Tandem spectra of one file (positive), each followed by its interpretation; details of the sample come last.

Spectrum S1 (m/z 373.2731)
95.085=82(C7H11+) 109.102=55(C8H13+) 119.084=56(C9H11+) 121.101=54(C9H13+) 133.101=61(C10H13+) 135.118=52(C10H15+) 145.103=49 147.118=52(C11H15+) 159.117=100(C12H15+) 173.132=49(C13H17+) 187.147=58(C14H19+) 337.251=96(C24H33O+) 355.261=86(C24H35O2+) 357.278=98
ID: The ion is C24H37O3+. Class: Steroids and steroid derivatives. (p = 1.00). Elutes at 5.8 min.

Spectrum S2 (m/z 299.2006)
128.059=23 131.086=31(C10H11+) 155.086=79(C12H11+) 157.100=24(C12H13+) 159.115=29 169.100=32(C13H13+) 173.131=22(C13H17+) 183.116=47(C14H15+) 185.134=23(C14H17+) 197.136=34 211.148=63(C16H19+) 212.155=24 253.195=100(C19H25+) 254.200=32
ID: The ion is C20H27O2+. (p = 1.00). Elutes at 6.4 min.

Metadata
Listed for the study as a whole: Homo sapiens, Rattus norvegicus
Acquired on: maXis
Preparation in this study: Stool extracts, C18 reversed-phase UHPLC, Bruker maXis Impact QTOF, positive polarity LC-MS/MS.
This injection: method: C18 RP-UHPLC, positive mode, Bruker maXis Impact; material: stool
Data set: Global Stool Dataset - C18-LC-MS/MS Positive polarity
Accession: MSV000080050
